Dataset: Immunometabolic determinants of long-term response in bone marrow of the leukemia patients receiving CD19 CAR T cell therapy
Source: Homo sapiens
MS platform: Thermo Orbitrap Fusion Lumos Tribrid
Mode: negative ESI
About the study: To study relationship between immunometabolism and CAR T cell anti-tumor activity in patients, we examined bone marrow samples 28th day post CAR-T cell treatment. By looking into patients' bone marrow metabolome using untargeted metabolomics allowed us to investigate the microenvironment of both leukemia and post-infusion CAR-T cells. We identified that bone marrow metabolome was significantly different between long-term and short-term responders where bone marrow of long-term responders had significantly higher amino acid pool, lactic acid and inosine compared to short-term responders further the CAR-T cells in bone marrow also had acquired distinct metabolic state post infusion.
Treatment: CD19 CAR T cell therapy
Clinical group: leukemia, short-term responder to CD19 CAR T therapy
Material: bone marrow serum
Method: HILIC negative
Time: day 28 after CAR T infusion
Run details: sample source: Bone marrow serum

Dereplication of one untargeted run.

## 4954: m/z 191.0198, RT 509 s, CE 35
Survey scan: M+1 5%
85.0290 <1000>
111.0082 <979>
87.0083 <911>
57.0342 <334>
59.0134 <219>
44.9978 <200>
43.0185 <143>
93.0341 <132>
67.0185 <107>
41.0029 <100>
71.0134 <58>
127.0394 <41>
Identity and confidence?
Level 2: Citric acid | C6H8O7 | [M-H]- | O=C(O)CC(O)(CC(=O)O)C(=O)O.
Peak assignments: m/z 41.0029 C2HO-; m/z 43.0185 C2H3O-; m/z 57.0342 C3H5O-; m/z 59.0134 C2H3O2- acetate or sugar cross-ring ion; m/z 67.0185 C4H3O-; m/z 85.0290 C4H5O2-; m/z 87.0083 C3H3O3-; m/z 111.0082 C5H3O3- (CH4O4 lost)

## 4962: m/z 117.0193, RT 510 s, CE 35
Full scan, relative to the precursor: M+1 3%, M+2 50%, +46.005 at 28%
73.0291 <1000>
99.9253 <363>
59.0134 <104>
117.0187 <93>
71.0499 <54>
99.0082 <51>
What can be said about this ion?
Ion formula C4H5O4-; adduct and structure open. Estimated probability 1.00.
Peak assignments: m/z 59.0134 C2H3O2- (C2H2O2 lost); m/z 73.0291 C3H5O2- (CO2 lost); m/z 99.0082 C4H3O3- (H2O lost); m/z 117.0187 C4H5O4- (precursor)

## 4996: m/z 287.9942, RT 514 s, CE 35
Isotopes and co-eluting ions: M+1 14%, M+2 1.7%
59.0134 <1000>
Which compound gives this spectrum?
Unknown.

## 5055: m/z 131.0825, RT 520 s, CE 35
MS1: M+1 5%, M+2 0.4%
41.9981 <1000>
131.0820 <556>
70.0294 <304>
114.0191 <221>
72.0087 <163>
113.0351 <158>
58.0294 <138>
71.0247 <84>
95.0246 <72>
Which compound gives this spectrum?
Ion formula C5H11N2O2-; adduct and structure open. Estimated probability 0.99.
Peak assignments: m/z 41.9981 CNO- (C4H11NO lost); m/z 58.0294 C2H4NO- (C3H7NO lost); m/z 70.0294 C3H4NO- (C2H7NO lost); m/z 71.0247 C2H3N2O- (C3H8O lost); m/z 72.0087 C2H2NO2- (C3H9N lost); m/z 131.0820 C5H11N2O2- (precursor)

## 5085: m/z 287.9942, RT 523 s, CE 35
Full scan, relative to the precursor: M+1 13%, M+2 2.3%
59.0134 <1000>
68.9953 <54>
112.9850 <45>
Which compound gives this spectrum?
Unknown.

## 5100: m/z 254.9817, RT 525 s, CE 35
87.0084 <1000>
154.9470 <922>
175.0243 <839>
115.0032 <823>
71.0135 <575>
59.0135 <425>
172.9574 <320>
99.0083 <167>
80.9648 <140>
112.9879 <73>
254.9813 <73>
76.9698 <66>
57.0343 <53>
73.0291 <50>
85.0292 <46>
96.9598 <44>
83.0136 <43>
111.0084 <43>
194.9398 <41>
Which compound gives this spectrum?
C6H7O9S-; most likely C6H8O9S as [M-H]-. No structure assigned. Estimated probability 0.99.
Peak assignments: m/z 57.0343 C3H5O-; m/z 59.0135 C2H3O2-; m/z 71.0135 C3H3O2-; m/z 73.0291 C3H5O2-; m/z 76.9698 CHO2S-; m/z 80.9648 HO3S-; m/z 83.0136 C4H3O2-; m/z 85.0292 C4H5O2-; m/z 87.0084 C3H3O3-; m/z 96.9598 HO4S-; m/z 99.0083 C4H3O3-; m/z 111.0084 C5H3O3-; m/z 112.9879 C4HO4-; m/z 115.0032 C4H3O4-; m/z 175.0243 C6H7O6- (SO3 lost); m/z 254.9813 C6H7O9S- (precursor)
Structure candidates for C6H8O9S [M-H]-, most likely first: 0.11 Ascorbic acid 3-sulfate, O=C1OC(C(O)CO)C(OS(=O)(=O)O)=C1O; 0.11 ascorbic acid 2-sulfate, O=C1OC(C(O)CO)C(O)=C1OS(=O)(=O)O; 0.78 none of these

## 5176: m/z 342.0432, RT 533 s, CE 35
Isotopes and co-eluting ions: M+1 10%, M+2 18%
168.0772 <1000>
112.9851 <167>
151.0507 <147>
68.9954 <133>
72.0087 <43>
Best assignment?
Not annotated.

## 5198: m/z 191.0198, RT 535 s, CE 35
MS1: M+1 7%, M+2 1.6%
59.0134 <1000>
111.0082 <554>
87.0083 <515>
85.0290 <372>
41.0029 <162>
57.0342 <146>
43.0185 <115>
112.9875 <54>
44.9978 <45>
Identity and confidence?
C6H8O7, [M-H]-: Citric acid or an isomer (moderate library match). O=C(O)CC(O)(CC(=O)O)C(=O)O.
Peak assignments: m/z 41.0029 C2HO-; m/z 43.0185 C2H3O-; m/z 44.9978 CHO2-; m/z 57.0342 C3H5O-; m/z 59.0134 C2H3O2-; m/z 85.0290 C4H5O2-; m/z 87.0083 C3H3O3-; m/z 111.0082 C5H3O3- (CH4O4 lost)

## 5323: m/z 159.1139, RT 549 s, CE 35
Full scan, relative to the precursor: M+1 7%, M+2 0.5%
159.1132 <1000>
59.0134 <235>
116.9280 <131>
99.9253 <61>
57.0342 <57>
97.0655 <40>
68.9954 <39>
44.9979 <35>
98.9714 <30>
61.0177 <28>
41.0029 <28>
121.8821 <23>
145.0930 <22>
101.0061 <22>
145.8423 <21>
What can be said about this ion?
C7H15N2O2-; most likely C7H16N2O2 as [M-H]-. No structure assigned. Estimated probability 0.95.
Peak assignments: m/z 41.0029 C2HO-; m/z 44.9979 CHO2-; m/z 57.0342 C3H5O-; m/z 59.0134 C2H3O2-; m/z 97.0655 C6H9O- (CH6N2O lost); m/z 159.1132 C7H15N2O2- (precursor)

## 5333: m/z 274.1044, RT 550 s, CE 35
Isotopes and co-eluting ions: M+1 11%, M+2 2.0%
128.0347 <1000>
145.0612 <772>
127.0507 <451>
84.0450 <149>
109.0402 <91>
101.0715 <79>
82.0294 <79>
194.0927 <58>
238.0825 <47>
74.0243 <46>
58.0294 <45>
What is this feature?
Ion formula C10H16N3O6-; adduct and structure open. Estimated probability 1.00.
Peak assignments: m/z 58.0294 C2H4NO-; m/z 74.0243 C2H4NO2-; m/z 82.0294 C4H4NO-; m/z 84.0450 C4H6NO-; m/z 101.0715 C4H9N2O-; m/z 109.0402 C5H5N2O-; m/z 127.0507 C5H7N2O2-; m/z 128.0347 C5H6NO3-; m/z 145.0612 C5H9N2O3-; m/z 194.0927 C9H12N3O2- (CH4O4 lost); m/z 238.0825 C10H12N3O4- (2 H2O lost)

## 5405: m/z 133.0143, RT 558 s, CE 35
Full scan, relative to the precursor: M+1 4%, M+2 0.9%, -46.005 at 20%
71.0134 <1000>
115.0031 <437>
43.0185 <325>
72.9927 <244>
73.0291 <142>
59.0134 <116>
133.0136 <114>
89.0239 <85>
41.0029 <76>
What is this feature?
Neutral formula C4H6O5 ([M-H]-); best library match Malic acid, SMILES O=C(O)CC(O)C(=O)O.
Peak assignments: m/z 41.0029 C2HO- (C2H4O4 lost); m/z 43.0185 C2H3O- (C2H2O4 lost); m/z 59.0134 C2H3O2- acetate or sugar cross-ring ion; m/z 71.0134 C3H3O2- (CH2O3 lost); m/z 72.9927 C2HO3- (C2H4O2 lost); m/z 89.0239 C3H5O3- (CO2 lost); m/z 115.0031 C4H3O4- (H2O lost); m/z 133.0136 C4H5O5- (precursor)

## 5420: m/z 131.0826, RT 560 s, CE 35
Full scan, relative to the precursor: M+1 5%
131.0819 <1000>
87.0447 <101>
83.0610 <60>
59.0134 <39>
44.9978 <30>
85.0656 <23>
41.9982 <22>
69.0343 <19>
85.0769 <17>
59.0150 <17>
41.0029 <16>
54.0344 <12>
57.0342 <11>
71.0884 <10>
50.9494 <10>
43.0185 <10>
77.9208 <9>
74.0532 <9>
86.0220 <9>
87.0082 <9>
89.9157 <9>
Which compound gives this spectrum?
Ion formula C5H11N2O2-; adduct and structure open. Estimated probability 1.00.
Peak assignments: m/z 41.0029 C2HO- (C3H10N2O lost); m/z 41.9982 CNO- (C4H11NO lost); m/z 43.0185 C2H3O- (C3H8N2O lost); m/z 44.9978 CHO2- (C4H10N2 lost); m/z 54.0344 C3H4N- (C2H7NO2 lost); m/z 57.0342 C3H5O- (C2H6N2O lost); m/z 59.0134 C2H3O2- (C3H8N2 lost); m/z 69.0343 C4H5O- (CH6N2O lost); m/z 83.0610 C4H7N2- (CH4O2 lost); m/z 85.0769 C4H9N2- (CH2O2 lost); m/z 87.0447 C4H7O2- (CH4N2 lost); m/z 131.0819 C5H11N2O2- (precursor)

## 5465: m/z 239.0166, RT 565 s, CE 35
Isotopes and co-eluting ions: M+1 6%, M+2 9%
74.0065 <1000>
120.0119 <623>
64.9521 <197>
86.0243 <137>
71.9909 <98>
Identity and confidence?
Cystine, C6H12N2O4S2, [M-H]-, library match (level 2). SMILES NC(CSSCC(N)C(=O)O)C(=O)O.
Peak assignments: m/z 64.9521 HS2-; m/z 71.9909 C2H2NS-; m/z 74.0065 C2H4NS-; m/z 86.0243 C3H4NO2-; m/z 120.0119 C3H6NO2S-

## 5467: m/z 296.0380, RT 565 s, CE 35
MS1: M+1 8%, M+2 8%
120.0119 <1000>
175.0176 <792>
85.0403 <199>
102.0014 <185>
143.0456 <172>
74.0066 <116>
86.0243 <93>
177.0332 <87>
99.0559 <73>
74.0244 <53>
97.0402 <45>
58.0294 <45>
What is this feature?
Level 3: C8H15N3O5S2 | [M-H]- | Cystinylglycine or isomer | NC(CSSCC(N)C(=O)NCC(=O)O)C(=O)O.
Peak assignments: m/z 74.0066 C2H4NS-; m/z 85.0403 C3H5N2O-; m/z 86.0243 C3H4NO2-; m/z 97.0402 C4H5N2O-; m/z 102.0014 C3H4NOS-; m/z 120.0119 C3H6NO2S-; m/z 143.0456 C5H7N2O3-; m/z 175.0176 C5H7N2O3S-; m/z 177.0332 C5H9N2O3S-

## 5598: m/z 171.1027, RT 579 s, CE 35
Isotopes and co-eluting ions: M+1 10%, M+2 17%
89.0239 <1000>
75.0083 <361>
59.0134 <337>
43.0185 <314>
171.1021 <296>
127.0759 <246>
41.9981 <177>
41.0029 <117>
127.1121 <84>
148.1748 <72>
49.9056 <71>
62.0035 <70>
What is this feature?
Ion formula C9H15O3-; adduct and structure open. Estimated probability 1.00.
Peak assignments: m/z 41.0029 C2HO-; m/z 43.0185 C2H3O-; m/z 59.0134 C2H3O2-; m/z 75.0083 C2H3O3- (C7H12 lost); m/z 89.0239 C3H5O3- (C6H10 lost); m/z 127.0759 C7H11O2- (C2H4O lost); m/z 127.1121 C8H15O- (CO2 lost); m/z 171.1021 C9H15O3- (precursor)

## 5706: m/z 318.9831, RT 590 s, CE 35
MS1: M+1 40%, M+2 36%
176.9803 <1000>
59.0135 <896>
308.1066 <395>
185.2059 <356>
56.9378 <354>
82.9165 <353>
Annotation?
Unassigned.

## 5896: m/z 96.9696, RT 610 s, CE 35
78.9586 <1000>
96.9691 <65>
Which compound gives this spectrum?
Not annotated.

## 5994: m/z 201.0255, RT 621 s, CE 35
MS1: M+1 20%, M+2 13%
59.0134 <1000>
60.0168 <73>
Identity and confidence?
No annotation.

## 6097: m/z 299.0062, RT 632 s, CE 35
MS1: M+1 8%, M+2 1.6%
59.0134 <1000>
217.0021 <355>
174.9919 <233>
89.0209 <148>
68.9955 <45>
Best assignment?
Unknown.

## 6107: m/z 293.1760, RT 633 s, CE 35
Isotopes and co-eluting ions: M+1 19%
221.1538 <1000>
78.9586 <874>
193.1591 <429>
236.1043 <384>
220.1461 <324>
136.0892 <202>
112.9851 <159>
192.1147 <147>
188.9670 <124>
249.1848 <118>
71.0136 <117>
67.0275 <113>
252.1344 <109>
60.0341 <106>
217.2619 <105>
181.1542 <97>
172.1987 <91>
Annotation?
C17H25O4-; most likely C17H26O4 as [M-H]-. No structure assigned. Estimated probability 0.96.
Peak assignments: m/z 71.0136 C3H3O2-; m/z 136.0892 C9H12O-•; m/z 192.1147 C12H16O2-•; m/z 193.1591 C13H21O-; m/z 220.1461 C14H20O2-•; m/z 221.1538 C14H21O2- (C3H4O2 lost); m/z 236.1043 C13H16O4-•; m/z 249.1848 C16H25O2- (CO2 lost)
Structure candidates for C17H26O4 [M-H]-, most likely first: 0.26 CC(C)(C)C1=CC(O)(CCC(=O)O)C=C(C(C)(C)C)C1=O; 0.03 2-(3,5-ditert-butyl-4-hydroxyphenoxy)propanoic acid, CC(Oc1cc(C(C)(C)C)c(O)c(C(C)(C)C)c1)C(=O)O; 0.71 none of these

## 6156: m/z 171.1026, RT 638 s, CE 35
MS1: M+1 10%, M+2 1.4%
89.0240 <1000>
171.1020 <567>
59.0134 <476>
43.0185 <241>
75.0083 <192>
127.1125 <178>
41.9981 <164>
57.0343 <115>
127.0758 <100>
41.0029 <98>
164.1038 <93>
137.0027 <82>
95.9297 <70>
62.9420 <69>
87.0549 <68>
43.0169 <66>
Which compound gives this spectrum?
Ion formula C9H15O3-; adduct and structure open. Estimated probability 1.00.
Peak assignments: m/z 41.0029 C2HO-; m/z 43.0185 C2H3O-; m/z 57.0343 C3H5O-; m/z 59.0134 C2H3O2-; m/z 75.0083 C2H3O3- (C7H12 lost); m/z 89.0240 C3H5O3- (C6H10 lost); m/z 127.0758 C7H11O2- (C2H4O lost); m/z 127.1125 C8H15O- (CO2 lost); m/z 171.1020 C9H15O3- (precursor)
